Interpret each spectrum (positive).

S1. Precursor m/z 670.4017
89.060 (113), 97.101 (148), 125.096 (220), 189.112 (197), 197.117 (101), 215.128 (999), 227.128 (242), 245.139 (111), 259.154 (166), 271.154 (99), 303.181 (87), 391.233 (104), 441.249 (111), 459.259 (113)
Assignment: C31H60NO14+; most likely C31H56O14 as [M+NH4]+. No structure assigned. Estimated probability 0.92. RT = 497 s.
Fragment ions: 89.060 C4H9O2+ | 97.101 C7H13+ | 125.096 C8H13O+ | 189.112 C9H17O4+ | 197.117 C11H17O3+ | 215.128 C11H19O4+ | 227.128 C12H19O4+ | 245.139 C12H21O5+ | 259.154 C13H23O5+ | 271.154 C14H23O5+ | 303.181 C15H27O6+ | 391.233 C19H35O8+

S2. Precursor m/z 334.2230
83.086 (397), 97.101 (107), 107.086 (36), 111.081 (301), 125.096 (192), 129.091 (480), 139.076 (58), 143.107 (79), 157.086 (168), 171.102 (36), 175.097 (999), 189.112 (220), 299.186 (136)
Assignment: C16H32NO6+; most likely C16H28O6 as [M+NH4]+. No structure assigned. Estimated probability 0.98. RT = 498 s.
Fragment ions: 83.086 C6H11+ | 97.101 C7H13+ | 111.081 C7H11O+ | 125.096 C8H13O+ | 129.091 C7H13O2+ | 139.076 C8H11O2+ | 143.107 C8H15O2+ | 157.086 C8H13O3+ | 175.097 C8H15O4+ | 189.112 C9H17O4+ | 299.186 C16H27O5+ loss of H2O + NH3

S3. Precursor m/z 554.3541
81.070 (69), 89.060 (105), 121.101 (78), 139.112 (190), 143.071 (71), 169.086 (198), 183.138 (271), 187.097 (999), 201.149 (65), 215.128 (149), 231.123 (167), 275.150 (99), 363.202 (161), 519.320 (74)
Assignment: C26H52NO11+; most likely C26H48O11 as [M+NH4]+. No structure assigned. Estimated probability 0.99. RT = 499 s.
Fragment ions: 81.070 C6H9+ | 89.060 C4H9O2+ | 121.101 C9H13+ | 139.112 C9H15O+ | 143.071 C7H11O3+ | 169.086 C9H13O3+ | 183.138 C11H19O2+ | 187.097 C9H15O4+ | 201.149 C11H21O3+ | 215.128 C11H19O4+ | 231.123 C11H19O5+ | 275.150 C13H23O6+ | 363.202 C17H31O8+

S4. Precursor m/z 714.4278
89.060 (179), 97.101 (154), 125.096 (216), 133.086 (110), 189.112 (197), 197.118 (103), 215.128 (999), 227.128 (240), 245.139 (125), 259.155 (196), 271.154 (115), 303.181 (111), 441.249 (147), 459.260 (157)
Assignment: C33H64NO15+; most likely C33H60O15 as [M+NH4]+. No structure assigned. Estimated probability 0.98. RT = 501 s.
Fragment ions: 89.060 C4H9O2+ | 97.101 C7H13+ | 125.096 C8H13O+ | 189.112 C9H17O4+ | 197.118 C11H17O3+ | 215.128 C11H19O4+ | 227.128 C12H19O4+ | 245.139 C12H21O5+ | 259.155 C13H23O5+ | 271.154 C14H23O5+ | 303.181 C15H27O6+

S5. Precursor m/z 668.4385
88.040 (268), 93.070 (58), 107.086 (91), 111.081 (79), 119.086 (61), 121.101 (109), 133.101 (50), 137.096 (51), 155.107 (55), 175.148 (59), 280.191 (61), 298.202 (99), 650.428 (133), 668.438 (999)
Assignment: The ion is C36H62NO10+. Estimated probability 0.99. RT = 502 s.
Fragment ions: 88.040 C3H6NO2+ | 93.070 C7H9+ | 107.086 C8H11+ | 111.081 C7H11O+ | 119.086 C9H11+ | 121.101 C9H13+ | 137.096 C9H13O+ | 155.107 C9H15O2+ | 175.148 C13H19+ | 280.191 C16H26NO3+ | 298.202 C16H28NO4+ | 650.428 C36H60NO9+ loss of H2O | 668.438 precursor

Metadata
Source given for the study: environmental samples
MS platform: Q Exactive
Material: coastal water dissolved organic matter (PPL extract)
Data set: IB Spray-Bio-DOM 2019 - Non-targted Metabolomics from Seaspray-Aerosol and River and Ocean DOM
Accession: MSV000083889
